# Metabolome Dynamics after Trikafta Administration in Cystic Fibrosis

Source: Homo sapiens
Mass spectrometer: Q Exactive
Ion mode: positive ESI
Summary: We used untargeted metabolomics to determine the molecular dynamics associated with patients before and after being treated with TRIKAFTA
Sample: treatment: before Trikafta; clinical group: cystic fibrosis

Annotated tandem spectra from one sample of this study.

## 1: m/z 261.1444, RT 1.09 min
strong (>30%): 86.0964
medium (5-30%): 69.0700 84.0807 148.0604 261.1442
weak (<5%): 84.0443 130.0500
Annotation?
Neutral formula C11H20N2O5 ([M+H]+); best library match Leu-Glu, SMILES CC(C)CC(N)C(=O)NC(CCC(=O)O)C(=O)O. Isomers are not excluded.
Peaks: m/z 69.0700 C5H9+ (C6H12N2O5 lost); m/z 84.0443 C4H6NO+ (C7H15NO4 lost); m/z 84.0807 C5H10N+ (C6H11NO5 lost); m/z 86.0964 C5H12N+ (C6H9NO5 lost); m/z 130.0500 C5H8NO3+ (C6H13NO2 lost); m/z 148.0604 C5H10NO4+ (C6H11NO lost); m/z 261.1442 precursor

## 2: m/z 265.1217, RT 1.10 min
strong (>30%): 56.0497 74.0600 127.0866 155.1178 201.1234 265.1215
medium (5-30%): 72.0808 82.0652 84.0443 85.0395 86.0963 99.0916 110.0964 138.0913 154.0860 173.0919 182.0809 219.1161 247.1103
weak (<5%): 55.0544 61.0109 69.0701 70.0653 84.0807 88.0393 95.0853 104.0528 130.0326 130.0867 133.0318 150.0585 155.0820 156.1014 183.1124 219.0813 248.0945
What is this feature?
Ion C10H21N2O4S+, likely [M+H]+ of C10H20N2O4S; structure open.
Peaks: m/z 56.0497 C3H6N+; m/z 72.0808 C4H10N+ (C6H11NO4S lost); m/z 74.0600 C3H8NO+ (C7H13NO3S lost); m/z 82.0652 C5H8N+ (C5H13NO4S lost); m/z 84.0443 C4H6NO+ (C6H15NO3S lost); m/z 84.0807 C5H10N+ (C5H11NO4S lost); m/z 85.0395 C3H5N2O+ (C7H16O3S lost); m/z 86.0963 C5H12N+ (C5H9NO4S lost); m/z 99.0916 C5H11N2+ (C5H10O4S lost); m/z 110.0964 C7H12N+ (C3H9NO4S lost); m/z 127.0866 C6H11N2O+ (C4H10O3S lost); m/z 138.0913 C8H12NO+ (C2H9NO3S lost); m/z 150.0585 C5H12NO2S+ (C5H9NO2 lost); m/z 154.0860 C8H12NO2+ (C2H9NO2S lost); m/z 155.1178 C8H15N2O+ (C2H6O3S lost); m/z 173.0919 C7H13N2O3+ (C3H8OS lost); m/z 182.0809 C9H12NO3+ (CH9NOS lost); m/z 201.1234 C9H17N2O3+ (CH4OS lost); m/z 219.1161 C9H19N2O2S+ (CH2O2 lost); m/z 247.1103 C10H19N2O3S+ (H2O lost); m/z 265.1215 precursor
Chance of each structure for C10H20N2O4S [M+H]+: 0.15 CC(C)C(NC(=O)C(N)CCS(C)=O)C(=O)O (in silico); 0.09 CC(C)C(N)C(=O)NC(CC[S+](C)[O-])C(=O)O; 0.76 something else

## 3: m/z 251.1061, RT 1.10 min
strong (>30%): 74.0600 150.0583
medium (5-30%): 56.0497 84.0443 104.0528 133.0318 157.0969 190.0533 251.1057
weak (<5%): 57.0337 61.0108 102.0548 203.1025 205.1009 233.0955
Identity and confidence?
C9H18N2O4S, seen as [M+H]+. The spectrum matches Thr-Met, CSCCC(NC(=O)C(N)C(C)O)C(=O)O (MSI level 2).
Peaks: m/z 56.0497 C3H6N+ (C6H13NO4S lost); m/z 57.0337 C3H5O+ (C6H14N2O3S lost); m/z 61.0108 C2H5S+ (C7H14N2O4 lost); m/z 74.0600 C3H8NO+ (C6H11NO3S lost); m/z 84.0443 C4H6NO+ (C5H13NO3S lost); m/z 102.0548 C4H8NO2+ (C5H11NO2S lost); m/z 104.0528 C4H10NS+ (C5H9NO4 lost); m/z 133.0318 C5H9O2S+ (C4H10N2O2 lost); m/z 150.0583 C5H12NO2S+ (C4H7NO2 lost); m/z 157.0969 C7H13N2O2+ (C2H6O2S lost); m/z 190.0533 C7H12NO3S+ (C2H7NO lost); m/z 203.1025 C8H15N2O4+ (CH4S lost); m/z 205.1009 C8H17N2O2S+ (CH2O2 lost); m/z 233.0955 C9H17N2O3S+ (H2O lost); m/z 251.1057 precursor

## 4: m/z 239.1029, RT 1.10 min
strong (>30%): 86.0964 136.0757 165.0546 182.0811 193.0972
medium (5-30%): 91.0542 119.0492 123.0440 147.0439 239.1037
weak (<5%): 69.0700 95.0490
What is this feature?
[M+H]+, C11H14N2O4, NCC(=O)NC(Cc1ccc(O)cc1)C(=O)O, Gly-Tyr [level 2].
Peaks: m/z 91.0542 C7H7+ benzyl/tropylium; m/z 95.0490 C6H7O+ (C5H8N2O3 lost); m/z 119.0492 C8H7O+ (C3H8N2O3 lost); m/z 123.0440 C7H7O2+ (C4H8N2O2 lost); m/z 136.0757 C8H10NO+ tyrosine immonium; m/z 147.0439 C9H7O2+ (C2H8N2O2 lost); m/z 165.0546 C9H9O3+ (C2H6N2O lost); m/z 182.0811 C9H12NO3+ (C2H3NO lost); m/z 193.0972 C10H13N2O2+ (CH2O2 lost); m/z 239.1037 precursor

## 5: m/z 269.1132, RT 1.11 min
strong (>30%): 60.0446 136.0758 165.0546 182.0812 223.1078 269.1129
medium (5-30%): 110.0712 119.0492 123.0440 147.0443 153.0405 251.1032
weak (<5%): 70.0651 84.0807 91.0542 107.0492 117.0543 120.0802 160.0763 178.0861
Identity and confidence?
Neutral formula C12H16N2O5 ([M+H]+); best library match Ser-Tyr, SMILES NC(CO)C(=O)NC(Cc1ccc(O)cc1)C(=O)O.
Peaks: m/z 60.0446 C2H6NO+; m/z 119.0492 C8H7O+ (C4H10N2O4 lost); m/z 123.0440 C7H7O2+ (C5H10N2O3 lost); m/z 136.0758 C8H10NO+ tyrosine immonium; m/z 147.0443 C9H7O2+ (C3H10N2O3 lost); m/z 160.0763 C10H10NO+ (C2H7NO4 lost); m/z 165.0546 C9H9O3+ (C3H8N2O2 lost); m/z 178.0861 C10H12NO2+ (C2H5NO3 lost); m/z 182.0812 C9H12NO3+ (C3H5NO2 lost); m/z 223.1078 C11H15N2O3+ (CH2O2 lost); m/z 251.1032 C12H15N2O4+ (H2O lost); m/z 269.1129 precursor

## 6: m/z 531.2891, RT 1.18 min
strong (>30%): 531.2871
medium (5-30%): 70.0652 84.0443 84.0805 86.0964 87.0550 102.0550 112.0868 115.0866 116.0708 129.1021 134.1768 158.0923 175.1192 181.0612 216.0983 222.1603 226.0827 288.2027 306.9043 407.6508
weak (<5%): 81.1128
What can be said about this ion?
Ion C21H39N8O8+, likely [M+H]+ of C21H38N8O8; structure open. Likely class: Polypeptides.
Peaks: m/z 70.0652 C4H8N+; m/z 84.0443 C4H6NO+; m/z 84.0805 C5H10N+; m/z 86.0964 C5H12N+; m/z 87.0550 C3H7N2O+; m/z 102.0550 C4H8NO2+; m/z 112.0868 C5H10N3+; m/z 115.0866 C5H11N2O+; m/z 116.0708 C5H10NO2+; m/z 129.1021 C6H13N2O+; m/z 158.0923 C6H12N3O2+; m/z 175.1192 C6H15N4O2+; m/z 181.0612 C8H9N2O3+; m/z 222.1603 C12H20N3O+; m/z 288.2027 C12H26N5O3+; m/z 531.2871 precursor
Chance of each structure for C21H38N8O8 [M+H]+: 0.15 CC(C)CC(NC(=O)C(CCC(=O)O)NC(=O)C(N)CC(N)=O)C(=O)NC(CCCNC(=N)N)C(=O)O (in silico); 0.05 CCC(C)C(NC(=O)C(CCC(=O)O)NC(=O)C(N)CC(N)=O)C(=O)NC(CCCNC(=N)N)C(=O)O (in silico); 0.80 something else

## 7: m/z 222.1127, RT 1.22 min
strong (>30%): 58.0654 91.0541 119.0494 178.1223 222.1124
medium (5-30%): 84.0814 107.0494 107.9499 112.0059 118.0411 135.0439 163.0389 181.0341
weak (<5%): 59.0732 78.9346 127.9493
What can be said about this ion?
Composition C12H16NO3+; not identified further.
Peaks: m/z 58.0654 C3H8N+ (C9H8O3 lost); m/z 84.0814 C5H10N+ (C7H6O3 lost); m/z 91.0541 C7H7+ (C5H9NO3 lost); m/z 107.0494 C7H7O+ (C5H9NO2 lost); m/z 118.0411 C8H6O+•; m/z 119.0494 C8H7O+ (C4H9NO2 lost); m/z 135.0439 C8H7O2+ (C4H9NO lost); m/z 163.0389 C9H7O3+ (C3H9N lost); m/z 178.1223 C11H16NO+ (CO2 lost); m/z 222.1124 precursor

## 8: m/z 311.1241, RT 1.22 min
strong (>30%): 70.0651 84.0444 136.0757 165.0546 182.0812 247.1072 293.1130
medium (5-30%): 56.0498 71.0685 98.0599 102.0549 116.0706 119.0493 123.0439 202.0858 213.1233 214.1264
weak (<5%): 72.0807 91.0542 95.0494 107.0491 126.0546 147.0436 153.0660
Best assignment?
Formula C14H18N2O6, ion [M+H]+. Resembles alpha-Glutamyl-Tyrosine (O=C(O)C(Cc1ccc(O)cc1)NC(=O)C(N)CCC(=O)O) but not peak for peak; possibly an isomer.
Peaks: m/z 84.0444 C4H6NO+; m/z 102.0549 C4H8NO2+; m/z 136.0757 C8H10NO+ (C6H9NO5 lost); m/z 153.0660 C7H9N2O2+ (C7H10O4 lost); m/z 165.0546 C9H9O3+ (C5H10N2O3 lost); m/z 182.0812 C9H12NO3+ (C5H7NO3 lost); m/z 202.0858 C12H12NO2+ (C2H7NO4 lost); m/z 247.1072 C13H15N2O3+ (CH2O2 + H2O lost); m/z 293.1130 C14H17N2O5+ (H2O lost)

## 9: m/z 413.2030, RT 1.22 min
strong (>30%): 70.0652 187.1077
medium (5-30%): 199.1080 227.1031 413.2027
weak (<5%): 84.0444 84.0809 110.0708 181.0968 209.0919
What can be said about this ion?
Ion C18H29N4O7+, likely [M+H]+ of C18H28N4O7; structure open. Likely class: Polypeptides.
Peaks: m/z 70.0652 C4H8N+; m/z 187.1077 C8H15N2O3+; m/z 199.1080 C9H15N2O3+; m/z 227.1031 C10H15N2O4+ (C8H14N2O3 lost); m/z 413.2027 precursor
Chance of each structure for C18H28N4O7 [M+H]+: 0.20 CC(NC(=O)C1CCCN1C(=O)C(CCC(=O)O)NC(=O)C1CCCN1)C(=O)O (in silico); 0.80 something else

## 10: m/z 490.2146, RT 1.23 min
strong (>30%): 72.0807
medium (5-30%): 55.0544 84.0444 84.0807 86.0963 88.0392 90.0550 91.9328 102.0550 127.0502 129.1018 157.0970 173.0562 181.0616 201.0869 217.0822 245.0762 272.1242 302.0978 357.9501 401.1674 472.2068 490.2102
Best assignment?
Ion C19H32N5O10+, likely [M+H]+ of C19H31N5O10; structure open. Likely class: Polypeptides.
Peaks: m/z 55.0544 C4H7+; m/z 72.0807 C4H10N+; m/z 84.0444 C4H6NO+; m/z 84.0807 C5H10N+; m/z 86.0963 C5H12N+; m/z 88.0392 C3H6NO2+; m/z 90.0550 C3H8NO2+; m/z 102.0550 C4H8NO2+; m/z 127.0502 C5H7N2O2+; m/z 129.1018 C6H13N2O+; m/z 157.0970 C7H13N2O2+; m/z 173.0562 C6H9N2O4+; m/z 181.0616 C8H9N2O3+; m/z 201.0869 C8H13N2O4+; m/z 217.0822 C8H13N2O5+; m/z 245.0762 C9H13N2O6+; m/z 272.1242 C11H18N3O5+; m/z 302.0978 C11H16N3O7+ (C8H16N2O3 lost); m/z 401.1674 C16H25N4O8+ (C3H7NO2 lost); m/z 490.2102 precursor
Chance of each structure for C19H31N5O10 [M+H]+: 0.21 CC(NC(=O)C(CCC(=O)O)NC(=O)C(CC(=O)O)NC(=O)CNC(=O)C(N)C(C)C)C(=O)O (in silico); 0.79 something else

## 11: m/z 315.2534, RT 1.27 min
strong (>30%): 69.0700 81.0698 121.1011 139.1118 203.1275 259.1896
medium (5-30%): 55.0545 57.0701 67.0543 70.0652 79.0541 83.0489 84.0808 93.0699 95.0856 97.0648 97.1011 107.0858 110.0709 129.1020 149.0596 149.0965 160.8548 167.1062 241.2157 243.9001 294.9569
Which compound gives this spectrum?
[M+H]+ of Dibutyl sebacate (C18H34O4); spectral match. CCCCOC(=O)CCCCCCCCC(=O)OCCCC.
Peaks: m/z 55.0545 C4H7+; m/z 57.0701 C4H9+; m/z 67.0543 C5H7+; m/z 69.0700 C5H9+; m/z 79.0541 C6H7+; m/z 81.0698 C6H9+; m/z 83.0489 C5H7O+; m/z 93.0699 C7H9+; m/z 95.0856 C7H11+; m/z 97.0648 C6H9O+; m/z 97.1011 C7H13+; m/z 107.0858 C8H11+; m/z 121.1011 C9H13+ (C9H22O4 lost); m/z 139.1118 C9H15O+ (C9H20O3 lost); m/z 149.0965 C10H13O+ (C8H22O3 lost); m/z 167.1062 C10H15O2+ (C8H20O2 lost); m/z 203.1275 C10H19O4+ (C8H16 lost); m/z 259.1896 C14H27O4+ (C4H8 lost)

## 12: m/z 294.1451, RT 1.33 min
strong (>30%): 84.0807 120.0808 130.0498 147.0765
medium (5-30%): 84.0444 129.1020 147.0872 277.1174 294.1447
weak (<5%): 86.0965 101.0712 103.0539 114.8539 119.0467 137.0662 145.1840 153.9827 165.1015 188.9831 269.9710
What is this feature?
Tentative: Phe-Gln (C14H19N3O4, [M+H]+), NC(=O)CCC(NC(=O)C(N)Cc1ccccc1)C(=O)O, or a close isomer.
Peaks: m/z 84.0444 C4H6NO+; m/z 84.0807 C5H10N+; m/z 86.0965 C5H12N+; m/z 101.0712 C4H9N2O+ (C10H11NO3 lost); m/z 120.0808 C8H10N+ (C6H10N2O4 lost); m/z 129.1020 C6H13N2O+ (C8H7NO3 lost); m/z 130.0498 C5H8NO3+ (C9H12N2O lost); m/z 147.0765 C5H11N2O3+ (C9H9NO lost); m/z 165.1015 C9H13N2O+ (C5H7NO3 lost); m/z 277.1174 C14H17N2O4+ (NH3 lost); m/z 294.1447 precursor

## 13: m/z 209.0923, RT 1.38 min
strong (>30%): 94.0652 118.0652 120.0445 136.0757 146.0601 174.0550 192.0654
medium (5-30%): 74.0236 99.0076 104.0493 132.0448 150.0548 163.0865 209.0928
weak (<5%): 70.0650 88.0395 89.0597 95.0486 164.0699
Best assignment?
Kynurenine, C10H12N2O3, [M+H]+, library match (level 2). SMILES Nc1ccccc1C(=O)CC(N)C(=O)O.
Peaks: m/z 74.0236 C2H4NO2+ (C8H9NO lost); m/z 88.0395 C3H6NO2+ (C7H7NO lost); m/z 94.0652 C6H8N+ (C4H5NO3 lost); m/z 99.0076 C4H3O3+ (C6H10N2 lost); m/z 104.0493 C7H6N+ (C3H7NO3 lost); m/z 118.0652 C8H8N+ (C2H5NO3 lost); m/z 120.0445 C7H6NO+ (C3H7NO2 lost); m/z 132.0448 C8H6NO+ (C2H7NO2 lost); m/z 136.0757 C8H10NO+ (C2H3NO2 lost); m/z 146.0601 C9H8NO+ (CH5NO2 lost); m/z 150.0548 C8H8NO2+ (C2H5NO lost); m/z 163.0865 C9H11N2O+ (CH2O2 lost); m/z 164.0699 C9H10NO2+ (CH3NO lost); m/z 174.0550 C10H8NO2+ (H2O + NH3 lost); m/z 192.0654 C10H10NO3+ (NH3 lost); m/z 209.0928 precursor

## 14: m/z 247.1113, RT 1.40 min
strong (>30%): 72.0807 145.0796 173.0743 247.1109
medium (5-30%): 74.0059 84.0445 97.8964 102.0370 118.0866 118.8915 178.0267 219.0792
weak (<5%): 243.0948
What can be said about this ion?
Tentative composition C10H19N2O3S+.
Peaks: m/z 72.0807 C4H10N+ (C6H9NO3S lost); m/z 74.0059 C2H4NS+ (C8H15NO3 lost); m/z 84.0445 C4H6NO+ (C6H13NO2S lost); m/z 102.0370 C4H8NS+ (C6H11NO3 lost); m/z 118.0866 C5H12NO2+ (C5H7NOS lost); m/z 145.0796 C6H13N2S+ (C4H6O3 lost); m/z 173.0743 C7H13N2OS+ (C3H6O2 lost); m/z 219.0792 C8H15N2O3S+ (C2H4 lost); m/z 247.1109 precursor

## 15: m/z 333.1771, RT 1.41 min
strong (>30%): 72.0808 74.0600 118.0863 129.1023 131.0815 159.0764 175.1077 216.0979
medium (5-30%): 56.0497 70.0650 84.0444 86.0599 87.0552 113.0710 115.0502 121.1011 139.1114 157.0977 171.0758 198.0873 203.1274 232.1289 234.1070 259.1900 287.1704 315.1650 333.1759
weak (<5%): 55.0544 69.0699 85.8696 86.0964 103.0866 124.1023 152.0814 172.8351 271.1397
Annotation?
Ion C13H25N4O6+, likely [M+H]+ of C13H24N4O6; structure open.
Peaks: m/z 55.0544 C4H7+; m/z 56.0497 C3H6N+; m/z 70.0650 C4H8N+; m/z 72.0808 C4H10N+; m/z 74.0600 C3H8NO+; m/z 84.0444 C4H6NO+; m/z 86.0599 C4H8NO+; m/z 86.0964 C5H12N+; m/z 87.0552 C3H7N2O+; m/z 113.0710 C5H9N2O+; m/z 115.0502 C4H7N2O2+; m/z 118.0863 C5H12NO2+; m/z 121.1011 C9H13+; m/z 129.1023 C6H13N2O+; m/z 131.0815 C5H11N2O2+; m/z 139.1114 C9H15O+ (C4H10N4O5 lost); m/z 157.0977 C7H13N2O2+ (C6H12N2O4 lost); m/z 159.0764 C6H11N2O3+ (C7H14N2O3 lost); m/z 171.0758 C7H11N2O3+ (C6H14N2O3 lost); m/z 175.1077 C7H15N2O3+ (C6H10N2O3 lost); m/z 198.0873 C8H12N3O3+ (C5H13NO3 lost); m/z 203.1274 C10H19O4+ (C3H6N4O2 lost); m/z 216.0979 C8H14N3O4+ (C5H11NO2 lost); m/z 232.1289 C9H18N3O4+ (C4H7NO2 lost); m/z 271.1397 C11H19N4O4+ (C2H6O2 lost); m/z 287.1704 C12H23N4O4+ (CH2O2 lost); m/z 315.1650 C13H23N4O5+ (H2O lost); m/z 333.1759 precursor
Chance of each structure for C13H24N4O6 [M+H]+: 0.23 CC(C)C(NC(=O)CNC(=O)CNC(=O)C(N)C(C)O)C(=O)O (in silico); 0.77 something else

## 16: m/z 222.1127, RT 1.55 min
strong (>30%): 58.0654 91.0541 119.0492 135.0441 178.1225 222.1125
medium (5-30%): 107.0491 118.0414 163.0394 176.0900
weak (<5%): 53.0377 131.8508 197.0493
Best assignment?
Composition C12H16NO3+; not identified further.
Peaks: m/z 53.0377 C4H5+ (C8H11NO3 lost); m/z 58.0654 C3H8N+ (C9H8O3 lost); m/z 91.0541 C7H7+ (C5H9NO3 lost); m/z 107.0491 C7H7O+ (C5H9NO2 lost); m/z 118.0414 C8H6O+•; m/z 119.0492 C8H7O+ (C4H9NO2 lost); m/z 135.0441 C8H7O2+ (C4H9NO lost); m/z 163.0394 C9H7O3+ (C3H9N lost); m/z 178.1225 C11H16NO+ (CO2 lost); m/z 222.1125 precursor

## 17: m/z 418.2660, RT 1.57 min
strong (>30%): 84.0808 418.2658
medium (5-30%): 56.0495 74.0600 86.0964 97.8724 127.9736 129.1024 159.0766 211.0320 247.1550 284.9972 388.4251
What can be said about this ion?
Ion C18H36N5O6+, likely [M+H]+ of C18H35N5O6; structure open. Likely class: Polypeptides.
Peaks: m/z 56.0495 C3H6N+; m/z 74.0600 C3H8NO+; m/z 84.0808 C5H10N+; m/z 86.0964 C5H12N+; m/z 129.1024 C6H13N2O+; m/z 159.0766 C6H11N2O3+; m/z 247.1550 C12H23O5+ (C6H13N5O lost); m/z 418.2658 precursor
Chance of each structure for C18H35N5O6 [M+H]+: 0.07 CC(C)CC(NC(=O)C(NC(=O)CNC(=O)C(N)CCCCN)C(C)O)C(=O)O (in silico); 0.03 CCC(C)C(NC(=O)C(NC(=O)CNC(=O)C(N)CCCCN)C(C)O)C(=O)O (in silico); 0.90 something else

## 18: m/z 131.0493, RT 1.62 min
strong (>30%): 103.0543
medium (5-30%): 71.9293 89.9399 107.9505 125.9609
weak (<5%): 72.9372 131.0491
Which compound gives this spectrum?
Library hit: Cinnamic acid; C9H8O2; [M+H-H2O]+; O=C(O)C=Cc1ccccc1.
Peaks: m/z 103.0543 C8H7+ (CO lost); m/z 131.0491 precursor
